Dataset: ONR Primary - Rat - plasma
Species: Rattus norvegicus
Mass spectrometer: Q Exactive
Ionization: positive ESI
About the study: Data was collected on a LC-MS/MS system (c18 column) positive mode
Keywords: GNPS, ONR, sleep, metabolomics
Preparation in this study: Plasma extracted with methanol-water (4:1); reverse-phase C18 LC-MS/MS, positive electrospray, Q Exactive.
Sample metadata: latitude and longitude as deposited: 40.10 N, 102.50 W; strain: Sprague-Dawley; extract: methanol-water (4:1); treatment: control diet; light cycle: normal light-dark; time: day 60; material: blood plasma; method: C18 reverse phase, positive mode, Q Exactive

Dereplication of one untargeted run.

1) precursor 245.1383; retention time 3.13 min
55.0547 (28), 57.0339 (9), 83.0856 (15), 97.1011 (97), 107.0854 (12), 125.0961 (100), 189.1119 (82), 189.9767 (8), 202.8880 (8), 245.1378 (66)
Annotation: Ion formula C12H21O5+; adduct and structure open.
Peak formulas, by exact mass: 245.1378 = precursor; 189.1119 = C9H17O4+ loss of C3H4O; 125.0961 = C8H13O+; 107.0854 = C8H11+; 97.1011 = C7H13+; 83.0856 = C6H11+; 57.0339 = C3H5O+; 55.0547 = C4H7+

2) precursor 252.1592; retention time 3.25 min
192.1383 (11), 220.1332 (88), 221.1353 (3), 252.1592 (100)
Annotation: Likely formula C14H21NO3 ([M+H]+, ion C14H22NO3+).
Possible structures for C14H21NO3 [M+H]+ (probability): COC(=O)CCCCCCCc1ccc(O)cn1 (in silico) (10%); something else (90%)
Peak formulas, by exact mass: 252.1592 = precursor; 220.1332 = C13H18NO2+ loss of CH4O; 192.1383 = C12H18NO+ loss of C2H4O2

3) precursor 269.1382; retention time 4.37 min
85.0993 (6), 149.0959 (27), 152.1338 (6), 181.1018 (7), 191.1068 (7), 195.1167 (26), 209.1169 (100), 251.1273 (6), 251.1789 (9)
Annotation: Likely formula C14H20O5 ([M+H]+, ion C14H21O5+).
Possible structures for C14H20O5 [M+H]+ (probability): 3,4-dimethyl-5-carboxyethyl-2-furanpentanoic acid, Cc1c(CCCCC(=O)O)oc(CCC(=O)O)c1C (45%); CCCCCc1oc(CCC(=O)O)c(C(=O)O)c1C (21%); 2-[3-(carboxymethyl)-5-hydroxy-1-adamantyl]acetic acid, O=C(O)CC12CC3CC(O)(C1)CC(CC(=O)O)(C3)C2 (4%); CC1CCC2CC(=O)OC3OC4(C)CCC1C23OO4 (3%); something else (27%)
Peak formulas, by exact mass: 251.1273 = C14H19O4+ loss of H2O; 209.1169 = C12H17O3+ loss of C2H4O2; 191.1068 = C12H15O2+ loss of C2H6O3; 149.0959 = C10H13O+

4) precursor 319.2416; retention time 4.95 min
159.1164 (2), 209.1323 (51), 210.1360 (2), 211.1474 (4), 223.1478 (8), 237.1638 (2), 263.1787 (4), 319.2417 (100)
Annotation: Best ion formula, uncertain: C24H31+.
Peak formulas, by exact mass: 319.2417 = precursor; 263.1787 = C20H23+ loss of C4H8; 223.1478 = C17H19+ loss of C7H12; 211.1474 = C16H19+; 209.1323 = C16H17+

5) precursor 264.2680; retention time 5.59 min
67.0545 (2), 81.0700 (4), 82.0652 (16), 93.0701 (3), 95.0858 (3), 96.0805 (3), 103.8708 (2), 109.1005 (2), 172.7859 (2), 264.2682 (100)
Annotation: Ion formula C18H34N+; adduct and structure open.
Peak formulas, by exact mass: 264.2682 = precursor; 109.1005 = C8H13+; 96.0805 = C6H10N+; 95.0858 = C7H11+; 93.0701 = C7H9+; 82.0652 = C5H8N+; 81.0700 = C6H9+; 67.0545 = C5H7+

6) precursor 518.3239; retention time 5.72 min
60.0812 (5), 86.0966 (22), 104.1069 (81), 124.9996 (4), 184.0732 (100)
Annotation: Lipid: LPC 18:3 (C26H48NO7P, [M+H]+). The chain is known only by its carbons and double bonds.
Peak formulas, by exact mass: 184.0732 = C5H15NO4P+; 104.1069 = C5H14NO+; 86.0966 = C5H12N+; 60.0812 = C3H10N+

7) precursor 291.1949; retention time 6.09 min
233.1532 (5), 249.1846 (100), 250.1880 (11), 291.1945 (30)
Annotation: Ion formula C18H27O3+; adduct and structure open.
Peak formulas, by exact mass: 291.1945 = precursor; 249.1846 = C16H25O2+ loss of C2H2O; 233.1532 = C15H21O2+ loss of C3H6O

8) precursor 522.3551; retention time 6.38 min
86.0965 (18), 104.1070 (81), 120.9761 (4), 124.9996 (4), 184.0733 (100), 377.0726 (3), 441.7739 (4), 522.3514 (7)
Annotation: Lipid: LPC 18:1 (C26H52NO7P, [M+H]+). Double-bond position and branching are not determined.
Peak formulas, by exact mass: 522.3514 = precursor; 184.0733 = C5H15NO4P+; 124.9996 = C2H6O4P+; 104.1070 = C5H14NO+; 86.0965 = C5H12N+

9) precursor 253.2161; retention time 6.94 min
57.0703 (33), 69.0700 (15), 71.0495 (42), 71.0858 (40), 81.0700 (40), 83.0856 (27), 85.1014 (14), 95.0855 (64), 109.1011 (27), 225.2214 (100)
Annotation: Ion formula C16H29O2+; adduct and structure open.
Peak formulas, by exact mass: 225.2214 = C15H29O+ loss of CO; 109.1011 = C8H13+; 95.0855 = C7H11+; 85.1014 = C6H13+; 83.0856 = C6H11+; 81.0700 = C6H9+; 71.0858 = C5H11+; 71.0495 = C4H7O+; 69.0700 = C5H9+; 57.0703 = C4H9+

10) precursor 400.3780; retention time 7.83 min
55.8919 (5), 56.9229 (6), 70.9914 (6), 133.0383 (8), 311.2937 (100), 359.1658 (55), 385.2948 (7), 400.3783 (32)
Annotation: Ion formula C24H50NO3+; adduct and structure open.
Peak formulas, by exact mass: 400.3783 = precursor; 311.2937 = C20H39O2+ loss of C4H11NO

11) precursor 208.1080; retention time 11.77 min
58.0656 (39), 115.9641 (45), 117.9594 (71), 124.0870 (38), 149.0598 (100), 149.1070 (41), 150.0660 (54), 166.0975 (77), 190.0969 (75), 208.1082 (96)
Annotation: Best ion formula, uncertain: C10H14N3O2+.
Possible structures for C10H13N3O2 [M+H]+ (probability): N-(3-acetamido-5-aminophenyl)acetamide, CC(=O)Nc1cc(N)cc(NC(C)=O)c1 (10%); N-(3-acetamido-4-aminophenyl)acetamide, CC(=O)Nc1ccc(N)c(NC(C)=O)c1 (5%); N-(4-acetamido-3-aminophenyl)acetamide, CC(=O)Nc1ccc(NC(C)=O)c(N)c1 (3%); something else (82%)
Peak formulas, by exact mass: 208.1082 = precursor; 190.0969 = C10H12N3O+ loss of H2O; 166.0975 = C8H12N3O+ loss of C2H2O; 150.0660 = C7H8N3O+ loss of C3H6O; 149.1070 = C9H13N2+ loss of CHNO2; 149.0598 = C9H9O2+ loss of CH5N3; 124.0870 = C6H10N3+ loss of C4H4O2; 58.0656 = C3H8N+
